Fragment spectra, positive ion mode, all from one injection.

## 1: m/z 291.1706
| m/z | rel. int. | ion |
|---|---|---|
| 70.0654 | 36 |  |
| 84.0809 | 742 | C5H10N+ |
| 86.0965 | 41 | C5H12N+ |
| 117.0700 | 36 |  |
| 129.1025 | 63 | C6H13N2O+ |
| 200.1434 | 31 |  |
| 245.1649 | 999 | C15H21N2O+ (CH2O2 lost) |
| 246.1485 | 33 |  |
| 246.1685 | 198 |  |
| 275.1394 | 32 |  |
| 291.1704 | 375 | precursor |
Annotation: Likely formula C16H22N2O3 ([M+H]+, ion C16H23N2O3+). Class: Carboxylic acids and derivatives. Retention time: 2.2 min.
Structure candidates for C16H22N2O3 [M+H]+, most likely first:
0.15 O=C(O)C(CCc1ccccc1)NC1CCCCNC1=O (in silico)
0.85 not listed

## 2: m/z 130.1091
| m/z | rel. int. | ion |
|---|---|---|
| 60.0561 | 999 |  |
| 71.0606 | 303 | C3H7N2+ (CH5N3 lost) |
| 84.0445 | 168 |  |
| 85.0509 | 207 |  |
| 86.0965 | 346 |  |
| 88.0869 | 182 | C3H10N3+ (CH2N2 lost) |
| 113.0822 | 105 | C4H9N4+ (NH3 lost) |
| 130.1090 | 733 | precursor |
Annotation: Likely formula C4H11N5 ([M+H]+, ion C4H12N5+). Class: Organonitrogen compounds. Retention time: 0.4 min.

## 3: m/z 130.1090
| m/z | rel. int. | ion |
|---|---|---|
| 60.0561 | 999 |  |
| 71.0606 | 336 | C3H7N2+ (CH5N3 lost) |
| 72.9374 | 69 |  |
| 84.0445 | 534 |  |
| 84.0809 | 85 |  |
| 85.0509 | 229 |  |
| 85.0649 | 38 |  |
| 86.0965 | 257 |  |
| 87.0041 | 75 |  |
| 88.0870 | 199 | C3H10N3+ (CH2N2 lost) |
| 89.9399 | 37 |  |
| 97.0076 | 65 |  |
| 107.9505 | 51 |  |
| 112.9999 | 32 |  |
| 113.0823 | 118 | C4H9N4+ (NH3 lost) |
| 113.9639 | 120 |  |
| 125.9613 | 36 |  |
| 130.1090 | 816 | precursor |
Annotation: Likely formula C4H11N5 ([M+H]+, ion C4H12N5+). Class: Organonitrogen compounds. Retention time: 0.8 min.

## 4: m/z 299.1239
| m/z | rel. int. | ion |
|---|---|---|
| 70.0654 | 104 | C4H8N+ |
| 86.0965 | 160 | C5H12N+ |
| 87.0442 | 184 | C4H7O2+ |
| 116.0708 | 299 | C5H10NO2+ |
| 160.0758 | 101 | C10H10NO+ |
| 168.1132 | 95 |  |
| 178.0864 | 289 | C10H12NO2+ |
| 194.0817 | 467 | C10H12NO3+ |
| 196.0972 | 110 | C10H14NO3+ |
| 203.0820 | 97 | C11H11N2O2+ (C2H8O4 lost) |
| 221.0920 | 461 | C11H13N2O3+ (C2H6O3 lost) |
| 222.0761 | 985 | C11H12NO4+ (C2H7NO2 lost) |
| 223.0796 | 125 |  |
| 236.0919 | 236 | C12H14NO4+ (CH5NO2 lost) |
| 239.1026 | 410 | C11H15N2O4+ (C2H4O2 lost) |
| 246.0762 | 416 | C13H12NO4+ (2 H2O + NH3 lost) |
| 264.0867 | 999 | C13H14NO5+ (H2O + NH3 lost) |
| 265.0904 | 134 |  |
Annotation: Best ion formula, uncertain: C13H19N2O6+. Retention time: 0.9 min.
Structure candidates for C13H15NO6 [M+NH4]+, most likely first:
0.16 O=C(O)CCc1cc(O)c2n(c1=O)C(C(=O)O)CCC2
0.84 not listed

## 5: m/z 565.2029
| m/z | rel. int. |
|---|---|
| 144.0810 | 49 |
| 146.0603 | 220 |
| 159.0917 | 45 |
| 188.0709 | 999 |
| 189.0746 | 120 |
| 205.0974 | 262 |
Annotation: Unassigned. Retention time: 1.0 min.

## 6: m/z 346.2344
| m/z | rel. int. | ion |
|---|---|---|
| 85.0648 | 37 |  |
| 86.0965 | 999 | C5H12N+ |
| 116.0707 | 78 | C5H10NO2+ |
| 169.0858 | 35 |  |
| 177.8130 | 41 |  |
| 193.8751 | 35 |  |
| 199.1808 | 374 | C11H23N2O+ |
| 199.7950 | 42 |  |
| 215.1393 | 60 | C10H19N2O3+ |
| 227.1757 | 150 | C12H23N2O2+ |
| 233.1499 | 49 | C10H21N2O4+ |
| 240.8123 | 39 |  |
| 285.7147 | 38 |  |
| 308.9050 | 36 |  |
| 311.2393 | 42 |  |
| 323.9038 | 38 |  |
Annotation: Likely formula C16H31N3O5 ([M+H]+, ion C16H32N3O5+). Class: Polypeptides. Retention time: 1.7 min.

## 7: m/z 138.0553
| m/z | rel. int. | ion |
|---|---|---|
| 70.9421 | 44 |  |
| 79.0214 | 53 |  |
| 82.0653 | 46 | C5H8N+ (C2O2 lost) |
| 93.0699 | 29 |  |
| 94.0652 | 37 | C6H8N+ (CO2 lost) |
| 95.0491 | 33 | C6H7O+ (HNCO lost) |
| 97.0649 | 28 |  |
| 109.0524 | 270 | C6H7NO+• |
| 110.0601 | 206 | C6H8NO+ (CO lost) |
| 111.0443 | 32 | C6H7O2+ (HCN lost) |
| 111.9685 | 164 |  |
| 112.0394 | 31 | C5H6NO2+ (C2H2 lost) |
| 113.9638 | 33 |  |
| 116.9663 | 84 |  |
| 121.0762 | 58 |  |
| 128.9511 | 49 |  |
| 129.9794 | 36 |  |
| 138.0553 | 999 | precursor |
Annotation: The ion is C7H8NO2+. Retention time: 0.7 min.

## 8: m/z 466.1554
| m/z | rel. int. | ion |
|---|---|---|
| 57.0340 | 57 | C3H5O+ |
| 69.0338 | 372 | C4H5O+ |
| 85.0285 | 200 | C4H5O2+ |
| 87.0441 | 466 | C4H7O2+ |
| 97.0285 | 562 | C5H5O2+ |
| 98.0319 | 40 |  |
| 115.0392 | 999 | C5H7O3+ |
| 116.0425 | 43 |  |
| 127.0392 | 60 | C6H7O3+ |
| 133.0498 | 699 | C5H9O4+ |
| 134.0532 | 35 |  |
| 137.0236 | 111 | C7H5O3+ |
| 145.0498 | 66 | C6H9O4+ |
| 150.0762 | 201 | C5H12NO4+ |
| 155.0340 | 672 | C7H7O4+ |
| 156.0373 | 65 |  |
Annotation: The ion is C18H28NO13+. Retention time: 1.0 min.

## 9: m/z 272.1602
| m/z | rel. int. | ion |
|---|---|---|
| 70.0654 | 248 | C4H8N+ |
| 72.0811 | 217 | C4H10N+ |
| 84.0445 | 60 | C4H6NO+ |
| 86.0965 | 173 | C5H12N+ |
| 87.0442 | 217 | C4H7O2+ |
| 115.0869 | 67 | C5H11N2O+ |
| 116.0707 | 999 | C5H10NO2+ |
| 128.1074 | 100 | C7H14NO+ |
| 129.1025 | 370 | C6H13N2O+ |
| 153.0656 | 151 | C7H9N2O2+ |
| 157.0430 | 63 |  |
| 157.0974 | 77 | C7H13N2O2+ |
| 162.0913 | 87 | C10H12NO+ |
| 171.0764 | 250 | C7H11N2O3+ |
| 211.1450 | 88 | C11H19N2O2+ (CH3NO2 lost) |
| 227.1030 | 112 | C10H15N2O4+ (C2H7N lost) |
| 248.9008 | 59 |  |
| 257.1488 | 148 |  |
Annotation: Likely formula C12H21N3O4 ([M+H]+, ion C12H22N3O4+). Class: Carboxylic acids and derivatives. Retention time: 0.7 min.
Structure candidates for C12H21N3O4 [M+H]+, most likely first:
0.13 Gly-Val-Pro, CC(C)C(NC(=O)CN)C(=O)N1CCCC1C(=O)O
0.04 CCC(C)C(NC(N)=O)C(=O)N1CCCC1C(=O)O (in silico)
0.83 not listed

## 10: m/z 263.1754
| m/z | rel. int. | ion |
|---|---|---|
| 56.0500 | 33 |  |
| 70.0655 | 62 | C4H8N+ |
| 72.0810 | 40 |  |
| 84.0809 | 999 | C5H10N+ |
| 85.0843 | 49 |  |
| 104.0530 | 63 |  |
| 116.0708 | 534 | C5H10NO2+ |
| 120.0810 | 446 | C8H10N+ |
| 121.0843 | 38 |  |
| 122.0715 | 44 |  |
| 246.1491 | 62 | C15H20NO2+ (NH3 lost) |
Annotation: The ion is C15H23N2O2+. Retention time: 2.0 min.

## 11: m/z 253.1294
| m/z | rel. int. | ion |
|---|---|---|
| 70.0654 | 324 | C4H8N+ |
| 72.0810 | 93 | C4H10N+ |
| 84.0809 | 174 | C5H10N+ |
| 87.0442 | 102 | C4H7O2+ |
| 120.0809 | 136 | C8H10N+ |
| 122.0966 | 216 | C8H12N+ |
| 146.0603 | 141 | C9H8NO+ |
| 147.0919 | 96 | C9H11N2+ |
| 150.0915 | 89 | C9H12NO+ |
| 162.0913 | 107 | C10H12NO+ (CH5N3O2 lost) |
| 165.1023 | 151 | C9H13N2O+ (C2H4N2O2 lost) |
| 166.0863 | 328 | C9H12NO2+ (C2H5N3O lost) |
| 181.1452 | 115 | C9H17N4+ (C2O3 lost) |
| 184.9299 | 95 |  |
| 202.9408 | 111 |  |
| 229.9275 | 99 |  |
| 236.1029 | 145 | C11H14N3O3+ (NH3 lost) |
| 253.1296 | 999 | precursor |
Annotation: Likely formula C11H16N4O3 ([M+H]+, ion C11H17N4O3+). Class: Carboxylic acids and derivatives. Retention time: 0.7 min.

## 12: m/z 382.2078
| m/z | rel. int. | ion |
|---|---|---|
| 67.0546 | 34 |  |
| 86.0965 | 33 |  |
| 107.0856 | 82 | C8H11+ |
| 109.1013 | 32 |  |
| 110.0714 | 181 |  |
| 125.0964 | 34 |  |
| 153.0911 | 249 | C9H13O2+ |
| 171.1016 | 999 | C9H15O3+ |
| 172.1049 | 107 |  |
| 178.1340 | 35 |  |
| 203.1282 | 109 | C10H19O4+ |
| 223.1549 | 70 | C10H23O5+ |
| 251.1496 | 52 | C11H23O6+ |
Annotation: Likely formula C16H28O9 ([M+NH4]+, ion C16H32NO9+). Retention time: 2.1 min.

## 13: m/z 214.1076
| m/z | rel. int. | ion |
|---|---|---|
| 88.0758 | 278 | C4H10NO+ |
| 95.0491 | 209 | C6H7O+ |
| 99.0442 | 168 | C5H7O2+ |
| 109.0650 | 113 | C7H9O+ |
| 113.0600 | 134 | C6H9O2+ |
| 122.0603 | 158 | C7H8NO+ (C3H8O3 lost) |
| 125.0964 | 229 | C8H13O+ (C2H3NO3 lost) |
| 136.0761 | 505 | C8H10NO+ (C2H6O3 lost) |
| 139.0756 | 152 | C8H11O2+ (C2H5NO2 lost) |
| 141.0551 | 198 | C7H9O3+ (C3H7NO lost) |
| 153.0911 | 268 | C9H13O2+ (CH3NO2 lost) |
| 164.0706 | 999 | C9H10NO2+ (CH6O2 lost) |
| 168.1022 | 130 | C9H14NO2+ (CH2O2 lost) |
| 172.9525 | 108 |  |
| 181.0864 | 241 |  |
| 182.0816 | 705 | C9H12NO3+ (CH4O lost) |
| 196.0973 | 470 | C10H14NO3+ (H2O lost) |
| 214.1074 | 660 | precursor |
Annotation: The ion is C10H16NO4+. Retention time: 1.8 min.

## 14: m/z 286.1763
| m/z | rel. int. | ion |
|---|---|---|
| 70.0654 | 198 | C4H8N+ |
| 72.0811 | 86 | C4H10N+ |
| 75.0555 | 45 |  |
| 86.0965 | 350 | C5H12N+ |
| 116.0708 | 999 | C5H10NO2+ |
| 117.0742 | 66 |  |
| 129.1025 | 189 | C6H13N2O+ |
| 132.1022 | 54 | C6H14NO2+ |
| 143.1181 | 733 | C7H15N2O+ |
| 157.0974 | 64 |  |
| 171.1129 | 116 |  |
| 225.1597 | 44 |  |
| 264.0181 | 132 |  |
| 271.1655 | 54 |  |
| 282.0282 | 60 |  |
Annotation: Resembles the [M+H]+ spectrum of Leucylproline (CC(C)CC(N)C(=O)N1CCCC1C(=O)O, m/z 229.1547); the precursor differs by +C2H3NO. Ion C13H24N3O4+, neutral C13H23N3O4. The link is tentative. Retention time: 2.0 min.

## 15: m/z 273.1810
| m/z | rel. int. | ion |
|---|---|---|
| 70.0654 | 135 | C4H8N+ |
| 71.0494 | 77 | C4H7O+ |
| 84.0809 | 732 | C5H10N+ |
| 86.0965 | 62 | C5H12N+ |
| 116.0707 | 58 | C5H10NO2+ |
| 130.0865 | 786 | C6H12NO2+ |
| 131.0897 | 47 |  |
| 139.1232 | 95 |  |
| 140.1073 | 509 | C8H14NO+ |
| 141.1103 | 48 |  |
| 168.1383 | 48 |  |
| 179.1180 | 63 |  |
| 185.1287 | 457 | C9H17N2O2+ (C4H8O2 lost) |
| 186.1322 | 53 |  |
| 203.1392 | 507 | C9H19N2O3+ (C4H6O lost) |
| 204.1428 | 77 |  |
| 242.1134 | 54 |  |
| 273.1806 | 999 | precursor |
Annotation: Level 3: related to the [M+H]+ ion of Lys-C4:0, CCCC(=O)NC(CCCCN)C(=O)O, with +C3H4O (+56.0262 Da). That gives C13H24N2O4 ([M+H]+). Treat the relationship as a lead only. Retention time: 0.5 min.

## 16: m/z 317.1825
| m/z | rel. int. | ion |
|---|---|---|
| 72.0810 | 61 | C4H10N+ |
| 75.0555 | 189 | C2H7N2O+ |
| 84.0445 | 70 | C4H6NO+ |
| 86.0965 | 523 | C5H12N+ |
| 88.0393 | 68 | C3H6NO2+ |
| 116.0709 | 66 | C5H10NO2+ |
| 129.0661 | 67 | C5H9N2O2+ |
| 132.1024 | 84 | C6H14NO2+ |
| 141.0662 | 126 | C6H9N2O2+ |
| 141.1025 | 63 | C7H13N2O+ |
| 156.1019 | 62 | C8H14NO2+ |
| 158.0925 | 248 | C6H12N3O2+ |
| 169.0609 | 174 | C7H9N2O3+ |
| 183.1132 | 79 | C9H15N2O2+ |
| 186.0876 | 293 | C7H12N3O3+ |
| 201.1238 | 999 | C9H17N2O3+ |
| 203.1394 | 59 | C9H19N2O3+ |
| 229.1180 | 125 | C10H17N2O4+ (C3H8N2O lost) |
Annotation: Likely formula C13H24N4O5 ([M+H]+, ion C13H25N4O5+). Retention time: 0.7 min.

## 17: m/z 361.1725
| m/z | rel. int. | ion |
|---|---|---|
| 72.0810 | 507 | C4H10N+ |
| 84.0444 | 296 | C4H6NO+ |
| 84.0809 | 183 | C5H10N+ |
| 86.0965 | 999 | C5H12N+ |
| 88.0393 | 140 | C3H6NO2+ |
| 118.0864 | 240 | C5H12NO2+ |
| 129.1024 | 313 | C6H13N2O+ |
| 141.1025 | 168 | C7H13N2O+ |
| 147.0767 | 132 | C5H11N2O3+ |
| 155.1182 | 245 | C8H15N2O+ |
| 183.1132 | 248 | C9H15N2O2+ |
| 200.1399 | 920 | C9H18N3O2+ |
| 201.1243 | 128 | C9H17N2O3+ |
| 201.1434 | 120 |  |
| 226.0826 | 121 | C9H12N3O4+ |
| 228.1343 | 173 | C10H18N3O3+ |
| 244.0929 | 136 | C9H14N3O5+ |
| 280.1292 | 186 | C13H18N3O4+ (CH7NO3 lost) |
Annotation: Likely formula C14H24N4O7 ([M+H]+, ion C14H25N4O7+). Retention time: 0.4 min.

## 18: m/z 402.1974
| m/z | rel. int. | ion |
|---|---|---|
| 81.0339 | 70 | C5H5O+ |
| 84.0811 | 63 |  |
| 85.0285 | 420 | C4H5O2+ |
| 86.0965 | 120 |  |
| 97.0286 | 106 | C5H5O2+ |
| 99.0442 | 132 | C5H7O2+ |
| 109.0285 | 412 | C6H5O2+ |
| 110.0717 | 106 |  |
| 111.0445 | 139 | C6H7O2+ |
| 127.0395 | 188 | C6H7O3+ |
| 141.0549 | 999 | C7H9O3+ |
| 142.0587 | 67 |  |
| 151.0754 | 62 | C9H11O2+ |
| 159.0651 | 292 | C7H11O4+ |
| 177.0763 | 123 | C7H13O5+ |
| 188.0713 | 61 | C11H10NO2+ |
| 223.1337 | 178 | C13H19O3+ |
| 272.1308 | 46 |  |
Annotation: Likely formula C15H28O11 ([M+NH4]+, ion C15H32NO11+). Retention time: 1.0 min.

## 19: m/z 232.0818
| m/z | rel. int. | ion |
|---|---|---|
| 55.0547 | 63 | C4H7+ |
| 70.0654 | 209 | C4H8N+ |
| 72.0811 | 86 | C4H10N+ |
| 84.0809 | 98 | C5H10N+ |
| 86.0965 | 999 | C5H12N+ |
| 98.0601 | 404 | C5H8NO+ |
| 114.0663 | 87 |  |
| 116.0707 | 77 | C5H10NO2+ |
| 126.0552 | 596 | C6H8NO2+ |
| 128.0709 | 51 | C6H10NO2+ |
| 168.0656 | 322 | C8H10NO3+ (CH2O2 + H2O lost) |
| 186.0766 | 87 | C8H12NO4+ (CH2O2 lost) |
| 196.0609 | 497 | C9H10NO4+ (2 H2O lost) |
| 197.0643 | 56 |  |
| 200.0923 | 67 |  |
| 214.0714 | 247 | C9H12NO5+ (H2O lost) |
| 214.1076 | 118 |  |
| 232.0817 | 248 | precursor |
Annotation: Likely formula C9H13NO6 ([M+H]+, ion C9H14NO6+). Class: Carboxylic acids and derivatives. Retention time: 0.5 min.
Structure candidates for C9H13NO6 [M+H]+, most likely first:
0.13 CC(=O)C(=O)NC(CCCC(=O)O)C(=O)O (in silico)
0.03 O=C(O)CC(O)C(=O)N1CCCC1C(=O)O (in silico)
0.84 not listed

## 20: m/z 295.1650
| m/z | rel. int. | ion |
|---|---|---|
| 86.0965 | 134 | C5H12N+ |
| 91.0543 | 48 | C7H7+ |
| 91.8872 | 32 |  |
| 91.8898 | 31 |  |
| 100.0758 | 30 |  |
| 136.0760 | 999 | C8H10NO+ |
| 137.0795 | 92 |  |
| 166.0860 | 36 |  |
| 232.9224 | 43 |  |
| 244.8856 | 34 |  |
| 249.1602 | 43 | C14H21N2O2+ (CH2O2 lost) |
| 295.1656 | 77 | precursor |
Annotation: Tentative: H-Tyr-Ile-OH (C15H22N2O4, [M+H]+), CCC(C)C(NC(=O)C(N)Cc1ccc(O)cc1)C(=O)O, or a close isomer. The spectrum does not separate it from H-Tyr-Leu-OH (CC(C)CC(NC(=O)C(N)Cc1ccc(O)cc1)C(=O)O). Compound class: Organic acids and derivatives > Carboxylic acids and derivatives. Retention time: 1.5 min.

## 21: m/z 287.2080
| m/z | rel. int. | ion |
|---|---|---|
| 60.0561 | 249 |  |
| 70.0654 | 227 | C4H8N+ |
| 72.0810 | 511 | C4H10N+ |
| 86.0965 | 95 | C5H12N+ |
| 114.1027 | 142 | C5H12N3+ |
| 116.0707 | 161 | C5H10NO2+ |
| 130.0978 | 170 | C5H12N3O+ |
| 143.1181 | 185 | C7H15N2O+ |
| 158.0924 | 99 | C6H12N3O2+ |
| 171.1129 | 246 | C8H15N2O2+ |
| 182.1543 | 432 | C11H20NO+ |
| 184.1700 | 233 | C11H22NO+ |
| 208.8835 | 137 |  |
| 228.1600 | 146 | C12H22NO3+ (CH5N3 lost) |
| 261.0544 | 193 |  |
| 264.8727 | 106 |  |
| 270.1813 | 110 | C13H24N3O3+ (NH3 lost) |
| 287.2078 | 999 | precursor |
Annotation: Best ion formula, uncertain: C13H27N4O3+. Retention time: 1.1 min.

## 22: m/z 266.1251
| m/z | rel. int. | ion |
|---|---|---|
| 84.0809 | 63 | C5H10N+ |
| 86.0965 | 72 | C5H12N+ |
| 117.0548 | 81 | C5H9O3+ |
| 120.0445 | 68 | C7H6NO+ |
| 120.0810 | 439 | C8H10N+ |
| 121.0844 | 58 |  |
| 122.0715 | 238 | C6H8N3+ |
| 129.1024 | 44 | C6H13N2O+ |
| 144.0481 | 57 |  |
| 150.0776 | 999 | C6H8N5+ |
| 151.0813 | 60 |  |
| 155.0428 | 93 |  |
| 166.0864 | 122 | C9H12NO2+ |
| 176.0159 | 292 |  |
| 223.1079 | 52 |  |
| 238.0161 | 231 |  |
| 251.1025 | 55 |  |
| 266.1249 | 130 | precursor |
Annotation: Likely formula C11H15N5O3 ([M+H]+, ion C11H16N5O3+). Retention time: 0.5 min.
Structure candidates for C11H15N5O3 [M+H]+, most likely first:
0.14 N6-Methyl-deoxyadenosine, CNc1ncnc2c1ncn2C1CC(O)C(CO)O1
0.86 not listed

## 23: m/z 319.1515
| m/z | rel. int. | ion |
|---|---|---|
| 72.0810 | 62 | C4H10N+ |
| 86.0965 | 63 | C5H12N+ |
| 111.0554 | 35 |  |
| 114.0916 | 34 |  |
| 132.0446 | 34 |  |
| 159.1127 | 249 | C7H15N2O2+ |
| 173.1287 | 74 |  |
| 187.1082 | 49 | C8H15N2O3+ |
| 231.0765 | 125 | C12H11N2O3+ (C2H8N4 lost) |
| 233.1396 | 91 | C12H17N4O+ (C2H2N2O2 lost) |
| 259.1190 | 213 | C13H15N4O2+ (CH4N2O lost) |
| 260.1226 | 39 |  |
| 277.1294 | 999 | C13H17N4O3+ (CH2N2 lost) |
| 278.1329 | 155 |  |
| 284.1140 | 71 | C14H14N5O2+ (H2O + NH3 lost) |
| 302.1248 | 529 | C14H16N5O3+ (NH3 lost) |
| 303.1283 | 92 |  |
| 319.1514 | 774 | precursor |
Annotation: Best ion formula, uncertain: C14H19N6O3+. Retention time: 2.0 min.

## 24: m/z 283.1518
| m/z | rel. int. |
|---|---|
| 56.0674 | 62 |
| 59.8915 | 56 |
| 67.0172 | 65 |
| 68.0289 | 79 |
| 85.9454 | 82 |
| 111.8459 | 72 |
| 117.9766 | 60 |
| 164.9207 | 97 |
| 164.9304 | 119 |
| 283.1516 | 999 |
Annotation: Not annotated. Retention time: 1.5 min.

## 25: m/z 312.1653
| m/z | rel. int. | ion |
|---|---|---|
| 61.0289 | 64 | C2H5O2+ |
| 69.0339 | 77 | C4H5O+ |
| 69.0702 | 111 | C5H9+ |
| 70.0654 | 40 |  |
| 73.0289 | 32 |  |
| 81.0337 | 43 | C5H5O+ |
| 85.0285 | 999 | C4H5O2+ |
| 86.0320 | 52 |  |
| 87.0805 | 282 | C5H11O+ |
| 91.0390 | 115 | C3H7O3+ |
| 97.0284 | 264 | C5H5O2+ |
| 99.0443 | 60 | C5H7O2+ |
| 103.0391 | 33 |  |
| 109.0287 | 90 | C6H5O2+ |
| 127.0392 | 357 | C6H7O3+ |
| 145.0497 | 418 | C6H9O4+ |
| 146.0534 | 52 |  |
| 163.0602 | 44 | C6H11O5+ |
Annotation: Likely formula C12H22O8 ([M+NH4]+, ion C12H26NO8+). Retention time: 1.7 min.

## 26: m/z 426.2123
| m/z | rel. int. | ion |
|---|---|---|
| 70.0654 | 288 |  |
| 72.0810 | 126 |  |
| 84.0810 | 77 |  |
| 86.0966 | 90 |  |
| 116.0710 | 62 |  |
| 129.1028 | 65 |  |
| 138.0531 | 67 |  |
| 167.0704 | 999 | C9H11O3+ |
| 168.0738 | 107 |  |
| 180.0788 | 47 |  |
| 191.0710 | 45 | C11H11O3+ |
| 202.0844 | 48 |  |
| 213.1236 | 497 |  |
| 214.1276 | 84 |  |
| 313.1524 | 112 | C15H23NO6+• |
| 331.1632 | 76 |  |
| 345.1337 | 146 | C19H21O6+ (C2H11NO2 lost) |
| 346.1384 | 40 |  |
Annotation: The ion is C21H32NO8+. Retention time: 2.2 min.

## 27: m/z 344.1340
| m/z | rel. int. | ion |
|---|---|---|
| 70.0653 | 175 |  |
| 72.0810 | 197 |  |
| 84.0809 | 79 |  |
| 85.0285 | 155 | C4H5O2+ |
| 86.0965 | 375 |  |
| 89.0597 | 136 | C4H9O2+ |
| 116.0708 | 503 |  |
| 120.0657 | 90 |  |
| 147.0443 | 999 | C9H7O2+ |
| 148.0477 | 106 |  |
| 165.0548 | 817 | C9H9O3+ |
| 166.0583 | 116 |  |
| 169.0974 | 75 |  |
| 186.1238 | 378 |  |
| 200.1399 | 116 |  |
| 201.1234 | 186 |  |
| 214.1189 | 84 |  |
| 228.1344 | 62 |  |
Annotation: The ion is C15H22NO8+. Retention time: 2.0 min.

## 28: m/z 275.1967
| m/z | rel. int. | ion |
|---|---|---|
| 70.0654 | 84 | C4H8N+ |
| 84.0809 | 304 | C5H10N+ |
| 86.0965 | 310 | C5H12N+ |
| 87.0553 | 75 | C3H7N2O+ |
| 124.1123 | 109 | C8H14N+ |
| 126.0552 | 117 | C6H8NO2+ |
| 130.0865 | 238 | C6H12NO2+ |
| 138.0553 | 554 | C7H8NO2+ |
| 142.1228 | 133 | C8H16NO+ |
| 144.0658 | 101 | C6H10NO3+ |
| 168.0658 | 96 |  |
| 173.1287 | 773 | C8H17N2O2+ |
| 187.1443 | 142 | C9H19N2O2+ (C4H8O2 lost) |
| 201.1240 | 124 | C9H17N2O3+ (C4H10O lost) |
| 205.1551 | 148 | C9H21N2O3+ (C4H6O lost) |
| 239.1754 | 75 | C13H23N2O2+ (2 H2O lost) |
| 257.1862 | 120 | C13H25N2O3+ (H2O lost) |
| 275.1966 | 999 | precursor |
Annotation: Likely formula C13H26N2O4 ([M+H]+, ion C13H27N2O4+). Retention time: 0.5 min.

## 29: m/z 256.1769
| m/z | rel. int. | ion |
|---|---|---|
| 60.0561 | 25 |  |
| 70.0654 | 43 | C4H8N+ |
| 72.0811 | 27 | C4H10N+ |
| 84.0809 | 25 | C5H10N+ |
| 98.0601 | 47 | C5H8NO+ |
| 124.0760 | 46 | C7H10NO+ |
| 152.0704 | 18 |  |
| 168.1499 | 22 |  |
| 169.1337 | 147 | C9H17N2O+ (C2H5N3O lost) |
| 180.0658 | 30 |  |
| 196.1449 | 25 | C10H18N3O+ (CH4N2O lost) |
| 197.0928 | 22 |  |
| 197.1289 | 579 | C10H17N2O2+ (CH5N3 lost) |
| 198.1323 | 55 |  |
| 222.0762 | 28 |  |
| 239.1502 | 120 | C11H19N4O2+ (NH3 lost) |
| 256.1768 | 999 | precursor |
Annotation: Likely formula C11H21N5O2 ([M+H]+, ion C11H22N5O2+). Class: Carboxylic acids and derivatives. Retention time: 0.4 min.
Structure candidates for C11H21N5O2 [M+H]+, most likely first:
0.18 CC(C)C1NC(=O)C(CCCNC(=N)N)NC1=O (in silico)
0.82 not listed
